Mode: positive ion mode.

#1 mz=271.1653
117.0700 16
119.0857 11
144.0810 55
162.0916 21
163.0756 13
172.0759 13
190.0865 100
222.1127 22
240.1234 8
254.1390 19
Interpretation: Best ion formula, uncertain: C13H23N2O4+. Eluted at 466 s.
Peaks:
117.0700 C9H9+
119.0857 C9H11+
144.0810 C10H10N+
162.0916 C10H12NO+
163.0756 C10H11O2+
172.0759 C11H10NO+ (C2H13NO3 lost)
190.0865 C11H12NO2+ (C2H11NO2 lost)
222.1127 C12H16NO3+ (CH7NO lost)
240.1234 C12H18NO4+ (CH5N lost)
254.1390 C13H20NO4+ (NH3 lost)

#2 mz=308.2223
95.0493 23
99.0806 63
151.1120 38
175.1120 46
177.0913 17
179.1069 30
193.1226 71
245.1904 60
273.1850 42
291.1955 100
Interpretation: Ion formula C18H30NO3+; adduct and structure open. Eluted at 538 s.
Peaks:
95.0493 C6H7O+
99.0806 C6H11O+
151.1120 C10H15O+
175.1120 C12H15O+
177.0913 C11H13O2+
179.1069 C11H15O2+
193.1226 C12H17O2+
245.1904 C17H25O+ (CH5NO2 lost)
273.1850 C18H25O2+ (H2O + NH3 lost)
291.1955 C18H27O3+ (NH3 lost)

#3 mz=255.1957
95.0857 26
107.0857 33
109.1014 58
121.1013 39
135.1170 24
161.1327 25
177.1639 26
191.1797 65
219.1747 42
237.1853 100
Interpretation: Ion formula C15H27O3+; adduct and structure open. Eluted at 551 s.
Peaks:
95.0857 C7H11+
107.0857 C8H11+
109.1014 C8H13+
121.1013 C9H13+
135.1170 C10H15+
161.1327 C12H17+ (C3H10O3 lost)
177.1639 C13H21+ (C2H6O3 lost)
191.1797 C14H23+ (CH2O2 + H2O lost)
219.1747 C15H23O+ (2 H2O lost)
237.1853 C15H25O2+ (H2O lost)

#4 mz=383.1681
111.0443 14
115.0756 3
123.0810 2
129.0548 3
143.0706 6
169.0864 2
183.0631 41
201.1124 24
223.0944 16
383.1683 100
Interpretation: Ion C17H28NaO8+, likely [M+Na]+ of C17H28O8; structure open. Eluted at 546 s.
Peaks:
111.0443 C6H7O2+
115.0756 C6H11O2+
123.0810 C8H11O+
129.0548 C6H9O3+
143.0706 C7H11O3+
169.0864 C9H13O3+
183.0631 C7H12NaO4+
201.1124 C10H17O4+
223.0944 C10H16NaO4+
383.1683 C17H28NaO8+ precursor

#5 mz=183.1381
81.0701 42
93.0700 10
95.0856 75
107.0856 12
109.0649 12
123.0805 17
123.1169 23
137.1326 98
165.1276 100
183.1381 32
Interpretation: Ion formula C11H19O2+; adduct and structure open. Eluted at 493 s.
Peaks:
81.0701 C6H9+
93.0700 C7H9+ (C4H10O2 lost)
95.0856 C7H11+ (C4H8O2 lost)
107.0856 C8H11+ (C3H8O2 lost)
109.0649 C7H9O+ (C4H10O lost)
123.0805 C8H11O+ (C3H8O lost)
123.1169 C9H15+ (C2H4O2 lost)
137.1326 C10H17+ (CH2O2 lost)
165.1276 C11H17O+ (H2O lost)
183.1381 C11H19O2+ precursor

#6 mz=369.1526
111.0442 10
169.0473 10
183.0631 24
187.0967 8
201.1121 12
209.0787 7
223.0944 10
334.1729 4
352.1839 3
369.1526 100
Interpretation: Ion C16H26NaO8+, likely [M+Na]+ of C16H26O8; structure open. Eluted at 445 s.
Peaks:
111.0442 C6H7O2+
169.0473 C6H10NaO4+
183.0631 C7H12NaO4+
187.0967 C9H15O4+
201.1121 C10H17O4+
209.0787 C9H14NaO4+
223.0944 C10H16NaO4+
369.1526 C16H26NaO8+ precursor

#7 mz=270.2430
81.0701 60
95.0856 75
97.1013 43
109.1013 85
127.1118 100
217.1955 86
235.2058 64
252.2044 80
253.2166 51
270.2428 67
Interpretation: Ion formula C16H32NO2+; adduct and structure open. Eluted at 591 s.
Peaks:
81.0701 C6H9+
95.0856 C7H11+
97.1013 C7H13+
109.1013 C8H13+
127.1118 C8H15O+
217.1955 C16H25+ (2 H2O + NH3 lost)
235.2058 C16H27O+ (H2O + NH3 lost)
253.2166 C16H29O2+ (NH3 lost)
270.2428 C16H32NO2+ precursor

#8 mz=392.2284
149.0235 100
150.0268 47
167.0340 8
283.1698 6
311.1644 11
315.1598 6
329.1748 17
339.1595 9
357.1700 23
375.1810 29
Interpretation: Unassigned. Eluted at 445 s.

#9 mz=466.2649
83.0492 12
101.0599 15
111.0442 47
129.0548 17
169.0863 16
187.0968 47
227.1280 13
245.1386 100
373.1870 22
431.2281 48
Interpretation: Ion C21H40NO10+, likely [M+NH4]+ of C21H36O10; structure open. Eluted at 432 s.
Peaks:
83.0492 C5H7O+
101.0599 C5H9O2+
111.0442 C6H7O2+
129.0548 C6H9O3+
169.0863 C9H13O3+
187.0968 C9H15O4+
227.1280 C12H19O4+
245.1386 C12H21O5+
373.1870 C18H29O8+ (C3H11NO2 lost)
431.2281 C21H35O9+ (H2O + NH3 lost)

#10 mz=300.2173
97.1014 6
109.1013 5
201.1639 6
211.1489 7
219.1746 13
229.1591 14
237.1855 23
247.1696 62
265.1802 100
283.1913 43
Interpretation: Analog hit: Isolactarorufin | CC1(C)CC2C(C1)C(C)(O)C13CC1(COC3=O)C2O | [M+NH4]+ | delta +16.0313 | +CH4. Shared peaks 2, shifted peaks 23. Likely C16H26O4, observed as [M+NH4]+. The link is tentative. Eluted at 543 s.
Peaks:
97.1014 C7H13+
109.1013 C8H13+
201.1639 C15H21+ (CH9NO4 lost)
219.1746 C15H23O+ (CH7NO3 lost)
229.1591 C16H21O+ (H9NO3 lost)
237.1855 C15H25O2+ (CH5NO2 lost)
247.1696 C16H23O2+ (2 H2O + NH3 lost)
265.1802 C16H25O3+ (H2O + NH3 lost)
283.1913 C16H27O4+ (NH3 lost)

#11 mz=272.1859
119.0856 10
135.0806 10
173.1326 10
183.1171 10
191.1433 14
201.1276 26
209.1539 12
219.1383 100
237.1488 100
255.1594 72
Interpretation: Level 3: related to the [M+NH4]+ ion of Isolactarorufin, CC1(C)CC2C(C1)C(C)(O)C13CC1(COC3=O)C2O, with -C (-12.0000 Da). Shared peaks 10, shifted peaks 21. Ion C14H26NO4+, neutral C14H22O4. Treat the relationship as a lead only. Eluted at 456 s.
Peaks:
119.0856 C9H11+
135.0806 C9H11O+
173.1326 C13H17+ (CH9NO4 lost)
191.1433 C13H19O+ (CH7NO3 lost)
201.1276 C14H17O+ (H9NO3 lost)
209.1539 C13H21O2+ (CH5NO2 lost)
219.1383 C14H19O2+ (2 H2O + NH3 lost)
237.1488 C14H21O3+ (H2O + NH3 lost)
255.1594 C14H23O4+ (NH3 lost)

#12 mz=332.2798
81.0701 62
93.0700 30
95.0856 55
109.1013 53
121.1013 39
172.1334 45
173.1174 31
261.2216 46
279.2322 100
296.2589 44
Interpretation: Ion formula C18H38NO4+; adduct and structure open. Eluted at 472 s.
Peaks:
81.0701 C6H9+
93.0700 C7H9+
95.0856 C7H11+
109.1013 C8H13+
121.1013 C9H13+
172.1334 C9H18NO2+
173.1174 C9H17O3+
261.2216 C18H29O+ (H9NO3 lost)
279.2322 C18H31O2+ (2 H2O + NH3 lost)
296.2589 C18H34NO2+ (2 H2O lost)

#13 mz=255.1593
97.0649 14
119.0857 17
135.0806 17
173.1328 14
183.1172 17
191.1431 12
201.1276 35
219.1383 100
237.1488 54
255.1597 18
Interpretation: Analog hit: FA 18:2;O3 | [M+H-H2O]+ | delta -56.0626 | -C4H8. (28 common, 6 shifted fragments) Ion formula C14H23O4+. The formula is firmer than the structure. Co-elutes with scan 11, which gives this ion as a fragment: possibly formed in the source. Eluted at 456 s.
Peaks:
97.0649 C6H9O+
119.0857 C9H11+
135.0806 C9H11O+
173.1328 C13H17+ (CH6O4 lost)
183.1172 C14H15+ (H8O4 lost)
201.1276 C14H17O+ (3 H2O lost)
219.1383 C14H19O2+ (2 H2O lost)
237.1488 C14H21O3+ (H2O lost)
255.1597 C14H23O4+ precursor

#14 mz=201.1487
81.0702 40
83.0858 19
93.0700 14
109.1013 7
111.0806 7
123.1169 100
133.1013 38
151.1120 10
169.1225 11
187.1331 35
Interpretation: Ion C11H21O3+, likely [M+H]+ of C11H20O3; structure open. Likely class: Fatty Acyls. Eluted at 502 s.
Peaks:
81.0702 C6H9+
83.0858 C6H11+
93.0700 C7H9+
109.1013 C8H13+ (C3H8O3 lost)
111.0806 C7H11O+ (C4H10O2 lost)
123.1169 C9H15+ (C2H6O3 lost)
133.1013 C10H13+ (CH8O3 lost)
151.1120 C10H15O+ (CH6O2 lost)
169.1225 C10H17O2+ (CH4O lost)
187.1331 C10H19O3+ (CH2 lost)
Candidates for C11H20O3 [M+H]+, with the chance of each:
Methyl 9-oxodecanoate, COC(=O)CCCCCCCC(C)=O, p=0.43
methyl (2S,4S,6R)-2,4,6-trimethyl-7-oxoheptanoate, COC(=O)C(C)CC(C)CC(C)C=O, p=0.05
none of these, p=0.52

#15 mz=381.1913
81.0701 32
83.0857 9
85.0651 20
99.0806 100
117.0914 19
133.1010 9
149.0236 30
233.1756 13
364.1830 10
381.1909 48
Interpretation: Ion C20H29O7+, likely [M+H]+ of C20H28O7; structure open. Eluted at 506 s.
Peaks:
81.0701 C6H9+
83.0857 C6H11+
85.0651 C5H9O+
99.0806 C6H11O+
117.0914 C6H13O2+
133.1010 C10H13+
149.0236 C8H5O3+
233.1756 C12H25O4+
381.1909 C20H29O7+ precursor

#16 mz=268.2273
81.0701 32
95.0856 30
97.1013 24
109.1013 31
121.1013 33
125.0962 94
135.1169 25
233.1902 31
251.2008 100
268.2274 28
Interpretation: Ion formula C16H30NO2+; adduct and structure open. Eluted at 571 s.
Peaks:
81.0701 C6H9+
95.0856 C7H11+
97.1013 C7H13+
109.1013 C8H13+
121.1013 C9H13+
125.0962 C8H13O+
135.1169 C10H15+
233.1902 C16H25O+ (H2O + NH3 lost)
251.2008 C16H27O2+ (NH3 lost)
268.2274 C16H30NO2+ precursor

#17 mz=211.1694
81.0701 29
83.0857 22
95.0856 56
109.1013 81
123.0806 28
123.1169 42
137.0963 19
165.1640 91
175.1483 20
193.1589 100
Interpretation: Ion formula C13H23O2+; adduct and structure open. Eluted at 589 s.
Peaks:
81.0701 C6H9+
83.0857 C6H11+
95.0856 C7H11+
109.1013 C8H13+
123.0806 C8H11O+ (C5H12O lost)
123.1169 C9H15+ (C4H8O2 lost)
137.0963 C9H13O+ (C4H10O lost)
165.1640 C12H21+ (CH2O2 lost)
175.1483 C13H19+ (2 H2O lost)
193.1589 C13H21O+ (H2O lost)

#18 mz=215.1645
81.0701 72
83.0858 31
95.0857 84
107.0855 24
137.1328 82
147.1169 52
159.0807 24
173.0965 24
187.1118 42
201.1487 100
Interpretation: Ion C12H23O3+, likely [M+H]+ of C12H22O3; structure open. Eluted at 561 s.
Peaks:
81.0701 C6H9+
83.0858 C6H11+
95.0857 C7H11+
107.0855 C8H11+
137.1328 C10H17+ (C2H6O3 lost)
147.1169 C11H15+ (CH8O3 lost)
201.1487 C11H21O3+ (CH2 lost)

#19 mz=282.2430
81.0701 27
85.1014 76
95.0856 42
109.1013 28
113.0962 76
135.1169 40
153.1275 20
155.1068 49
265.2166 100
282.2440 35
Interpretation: Best ion formula, uncertain: C17H32NO2+. This ion alone may not settle the call. Eluted at 588 s.
Peaks:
81.0701 C6H9+
85.1014 C6H13+
95.0856 C7H11+
109.1013 C8H13+
113.0962 C7H13O+
135.1169 C10H15+
153.1275 C10H17O+
155.1068 C9H15O2+
265.2166 C17H29O2+ (NH3 lost)
282.2440 C17H32NO2+ precursor

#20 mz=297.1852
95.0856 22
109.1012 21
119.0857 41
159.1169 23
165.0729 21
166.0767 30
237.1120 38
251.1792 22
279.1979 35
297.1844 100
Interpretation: Ion formula C20H25O2+; adduct and structure open. Eluted at 542 s.
Peaks:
95.0856 C7H11+
109.1012 C8H13+
119.0857 C9H11+
159.1169 C12H15+
251.1792 C19H23+ (CH2O2 lost)
297.1844 C20H25O2+ precursor

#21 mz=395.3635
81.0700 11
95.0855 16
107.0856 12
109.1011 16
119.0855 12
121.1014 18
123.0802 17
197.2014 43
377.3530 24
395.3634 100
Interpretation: Best ion formula, uncertain: C24H47N2O2+. Eluted at 591 s.
Peaks:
81.0700 C6H9+
95.0855 C7H11+
107.0856 C8H11+
109.1011 C8H13+
119.0855 C9H11+
121.1014 C9H13+
123.0802 C8H11O+
197.2014 C12H25N2+
377.3530 C24H45N2O+ (H2O lost)
395.3634 C24H47N2O2+ precursor

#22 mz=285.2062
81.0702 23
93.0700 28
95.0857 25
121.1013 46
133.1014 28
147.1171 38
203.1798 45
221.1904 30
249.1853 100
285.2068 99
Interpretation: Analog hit: 8-hydroxy-8-(3-octyloxiran-2-yl)octanoic acid | CCCCCCCCC1OC1C(O)CCCCCCC(=O)O | [M+H]+ | delta -30.0470 | -C2H6. (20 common, 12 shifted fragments) That gives C16H28O4 ([M+H]+). Treat the relationship as a lead only. Eluted at 577 s.
Peaks:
81.0702 C6H9+
93.0700 C7H9+
95.0857 C7H11+
121.1013 C9H13+
147.1171 C11H15+
203.1798 C15H23+ (CH6O4 lost)
221.1904 C15H25O+ (CH2O2 + H2O lost)
249.1853 C16H25O2+ (2 H2O lost)
285.2068 C16H29O4+ precursor

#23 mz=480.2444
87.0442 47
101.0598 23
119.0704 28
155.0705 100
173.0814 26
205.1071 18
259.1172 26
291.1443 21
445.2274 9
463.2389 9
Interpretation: Ion C21H38NO11+, likely [M+NH4]+ of C21H34O11; structure open. Likely class: Carboxylic acids and derivatives. Eluted at 506 s.
Peaks:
87.0442 C4H7O2+
101.0598 C5H9O2+
119.0704 C5H11O3+
155.0705 C8H11O3+
173.0814 C8H13O4+
205.1071 C9H17O5+
259.1172 C12H19O6+
291.1443 C13H23O7+
Candidates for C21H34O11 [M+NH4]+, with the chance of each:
COC(=O)CC(C)OC(=O)CC(C)OC(=O)CC(C)OC(=O)CC(C)OC(=O)CC(C)O (in silico), p=0.18
none of these, p=0.82

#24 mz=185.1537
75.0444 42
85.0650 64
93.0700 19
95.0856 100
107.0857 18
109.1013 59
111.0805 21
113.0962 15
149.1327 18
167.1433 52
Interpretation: Ion C11H21O2+, likely [M+H]+ of C11H20O2; structure open. Eluted at 474 s.
Peaks:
75.0444 C3H7O2+
85.0650 C5H9O+
93.0700 C7H9+ (C4H12O2 lost)
95.0856 C7H11+ (C4H10O2 lost)
107.0857 C8H11+ (C3H10O2 lost)
109.1013 C8H13+ (C3H8O2 lost)
111.0805 C7H11O+ (C4H10O lost)
113.0962 C7H13O+ (C4H8O lost)
149.1327 C11H17+ (2 H2O lost)
167.1433 C11H19O+ (H2O lost)

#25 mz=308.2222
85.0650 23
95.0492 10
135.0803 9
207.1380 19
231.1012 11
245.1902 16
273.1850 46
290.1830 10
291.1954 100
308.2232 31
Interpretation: Ion formula C18H30NO3+; adduct and structure open. Eluted at 572 s.
Peaks:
85.0650 C5H9O+
95.0492 C6H7O+
135.0803 C9H11O+
207.1380 C13H19O2+
245.1902 C17H25O+ (CH5NO2 lost)
273.1850 C18H25O2+ (H2O + NH3 lost)
291.1954 C18H27O3+ (NH3 lost)
308.2232 C18H30NO3+ precursor

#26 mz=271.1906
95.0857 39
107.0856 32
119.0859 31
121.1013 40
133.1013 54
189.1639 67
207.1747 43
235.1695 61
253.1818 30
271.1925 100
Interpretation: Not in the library, but it fragments like Brassylic acid (O=C(O)CCCCCCCCCCCC(=O)O) offset by +26.0157 = +C2H2. (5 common, 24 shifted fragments) Likely C15H26O4, observed as [M+H]+. Reads as C2H2 more (two carbons and a double bond). The formula is firmer than the structure. Eluted at 554 s.
Peaks:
95.0857 C7H11+
107.0856 C8H11+
119.0859 C9H11+
121.1013 C9H13+
133.1013 C10H13+
189.1639 C14H21+ (CH6O4 lost)
207.1747 C14H23O+ (CH2O2 + H2O lost)
235.1695 C15H23O2+ (2 H2O lost)
271.1925 C15H27O4+ precursor

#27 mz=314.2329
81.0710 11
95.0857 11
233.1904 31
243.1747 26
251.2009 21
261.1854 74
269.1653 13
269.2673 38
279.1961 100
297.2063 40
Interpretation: Ion C17H32NO4+, likely [M+NH4]+ of C17H28O4; structure open. Eluted at 556 s.
Peaks:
95.0857 C7H11+
233.1904 C16H25O+ (CH7NO3 lost)
243.1747 C17H23O+ (H9NO3 lost)
251.2009 C16H27O2+ (CH5NO2 lost)
261.1854 C17H25O2+ (2 H2O + NH3 lost)
279.1961 C17H27O3+ (H2O + NH3 lost)
297.2063 C17H29O4+ (NH3 lost)

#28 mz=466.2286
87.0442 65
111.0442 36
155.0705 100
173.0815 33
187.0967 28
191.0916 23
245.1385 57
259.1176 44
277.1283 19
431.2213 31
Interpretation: Ion C20H36NO11+, likely [M+NH4]+ of C20H32O11; structure open. Eluted at 428 s.
Peaks:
87.0442 C4H7O2+
111.0442 C6H7O2+
155.0705 C8H11O3+
173.0815 C8H13O4+
187.0967 C9H15O4+
191.0916 C8H15O5+
245.1385 C12H21O5+
259.1176 C12H19O6+
277.1283 C12H21O7+
Candidates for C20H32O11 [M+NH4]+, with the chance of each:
CC(O)CC(=O)OC(C)CC(=O)OC(C)CC(=O)OC(C)CC(=O)OC(C)CC(=O)O, p=0.28
none of these, p=0.72

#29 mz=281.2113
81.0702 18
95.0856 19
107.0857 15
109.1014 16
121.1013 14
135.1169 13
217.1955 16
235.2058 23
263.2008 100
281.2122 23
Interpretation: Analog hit: FA 18:2;O | [M+H]+ | delta -16.0313 | -CH4. (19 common, 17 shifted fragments) Ion C17H29O3+, neutral C17H28O3. The scaffold is a hypothesis. Eluted at 587 s.
Peaks:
81.0702 C6H9+
95.0856 C7H11+
107.0857 C8H11+
109.1014 C8H13+
121.1013 C9H13+
135.1169 C10H15+
217.1955 C16H25+ (CH2O2 + H2O lost)
235.2058 C16H27O+ (CH2O2 lost)
263.2008 C17H27O2+ (H2O lost)
281.2122 C17H29O3+ precursor

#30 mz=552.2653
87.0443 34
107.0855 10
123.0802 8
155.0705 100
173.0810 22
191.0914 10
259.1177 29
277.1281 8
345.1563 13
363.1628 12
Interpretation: Ion C24H42NO13+, likely [M+NH4]+ of C24H38O13; structure open. Likely class: Carboxylic acids and derivatives. Eluted at 479 s.
Peaks:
87.0443 C4H7O2+
107.0855 C8H11+
123.0802 C8H11O+
155.0705 C8H11O3+
173.0810 C8H13O4+
191.0914 C8H15O5+
259.1177 C12H19O6+
277.1281 C12H21O7+
Candidates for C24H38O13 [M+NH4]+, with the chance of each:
CC(O)CC(=O)OC(C)CC(=O)OC(C)CC(=O)OC(C)CC(=O)OC(C)CC(=O)OC(C)CC(=O)O, p=0.50
none of these, p=0.50

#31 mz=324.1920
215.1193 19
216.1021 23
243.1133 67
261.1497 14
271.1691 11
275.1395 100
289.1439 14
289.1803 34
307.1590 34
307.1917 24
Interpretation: Ion C16H26N3O4+, likely [M+NH4]+ of C16H22N2O4; structure open. Eluted at 497 s.
Peaks:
216.1021 C13H14NO2+
243.1133 C14H15N2O2+ (C2H11NO2 lost)
271.1691 C16H21N3O+•
275.1395 C15H19N2O3+ (CH7NO lost)

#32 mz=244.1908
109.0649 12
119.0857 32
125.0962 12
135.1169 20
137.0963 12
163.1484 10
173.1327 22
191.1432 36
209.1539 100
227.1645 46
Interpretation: Level 3: related to the [M+NH4]+ ion of 3-(5,6-dihydroxyheptyl)-4-methyl-2H-furan-5-one, CC1=C(CCCCC(O)C(C)O)COC1=O, with +CH2 -O (-1.9793 Da). 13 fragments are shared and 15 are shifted. Ion C13H26NO3+, neutral C13H22O3. The link is tentative. Eluted at 496 s.
Peaks:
109.0649 C7H9O+
119.0857 C9H11+
135.1169 C10H15+
163.1484 C12H19+ (CH7NO3 lost)
173.1327 C13H17+ (H9NO3 lost)
191.1432 C13H19O+ (2 H2O + NH3 lost)
209.1539 C13H21O2+ (H2O + NH3 lost)
227.1645 C13H23O3+ (NH3 lost)

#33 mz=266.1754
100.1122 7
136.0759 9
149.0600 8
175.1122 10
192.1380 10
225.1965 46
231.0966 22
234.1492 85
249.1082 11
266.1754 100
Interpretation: Ion formula C15H24NO3+; adduct and structure open. Eluted at 504 s.
Peaks:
100.1122 C6H14N+
136.0759 C8H10NO+
149.0600 C9H9O2+
175.1122 C12H15O+ (C3H9NO2 lost)
192.1380 C12H18NO+ (C3H6O2 lost)
234.1492 C14H20NO2+ (CH4O lost)
266.1754 C15H24NO3+ precursor

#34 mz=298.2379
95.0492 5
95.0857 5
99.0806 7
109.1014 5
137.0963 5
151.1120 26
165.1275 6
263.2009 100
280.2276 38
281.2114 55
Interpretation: Ion formula C17H32NO3+; adduct and structure open. Likely class: Hydroxy acids and derivatives. Eluted at 528 s.
Peaks:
95.0492 C6H7O+
95.0857 C7H11+
99.0806 C6H11O+
109.1014 C8H13+
137.0963 C9H13O+
151.1120 C10H15O+
165.1275 C11H17O+
263.2009 C17H27O2+ (H2O + NH3 lost)
280.2276 C17H30NO2+ (H2O lost)
281.2114 C17H29O3+ (NH3 lost)

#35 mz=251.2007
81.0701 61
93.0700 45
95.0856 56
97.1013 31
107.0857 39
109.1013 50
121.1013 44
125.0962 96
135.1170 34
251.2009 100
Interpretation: Ion formula C16H27O2+; adduct and structure open. Eluted at 571 s.
Peaks:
81.0701 C6H9+
93.0700 C7H9+
95.0856 C7H11+
97.1013 C7H13+
107.0857 C8H11+
109.1013 C8H13+
121.1013 C9H13+
125.0962 C8H13O+
135.1170 C10H15+
251.2009 C16H27O2+ precursor

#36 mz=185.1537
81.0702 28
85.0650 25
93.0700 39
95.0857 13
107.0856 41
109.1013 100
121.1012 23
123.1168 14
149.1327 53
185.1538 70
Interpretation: Ion C11H21O2+, likely [M+H]+ of C11H20O2; structure open. Eluted at 454 s.
Peaks:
81.0702 C6H9+
85.0650 C5H9O+
93.0700 C7H9+ (C4H12O2 lost)
95.0857 C7H11+ (C4H10O2 lost)
107.0856 C8H11+ (C3H10O2 lost)
109.1013 C8H13+ (C3H8O2 lost)
121.1012 C9H13+ (C2H8O2 lost)
123.1168 C9H15+ (C2H6O2 lost)
149.1327 C11H17+ (2 H2O lost)
185.1538 C11H21O2+ precursor

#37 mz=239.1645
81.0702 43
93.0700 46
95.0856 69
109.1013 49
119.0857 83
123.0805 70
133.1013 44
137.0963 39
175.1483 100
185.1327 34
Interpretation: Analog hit: Brassylic acid | O=C(O)CCCCCCCCCCCC(=O)O | [M+H-H2O]+ | delta +12.0000 | +C. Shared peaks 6, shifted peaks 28. That gives C14H23O3+. The link is tentative. Eluted at 509 s.
Peaks:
81.0702 C6H9+
93.0700 C7H9+
95.0856 C7H11+
109.1013 C8H13+
119.0857 C9H11+
123.0805 C8H11O+
133.1013 C10H13+
137.0963 C9H13O+
175.1483 C13H19+ (CH2O2 + H2O lost)
185.1327 C14H17+ (3 H2O lost)

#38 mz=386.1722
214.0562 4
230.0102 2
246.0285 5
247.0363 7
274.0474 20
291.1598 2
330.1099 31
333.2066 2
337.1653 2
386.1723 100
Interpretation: Not annotated. Eluted at 492 s.

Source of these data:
Source given for the study: Ocean Environmental Samples
Instrument: Q Exactive
Method: Q Exactive LC-MS
Project: 220420 PlumesBlooms EnvMetabOrbi
Repository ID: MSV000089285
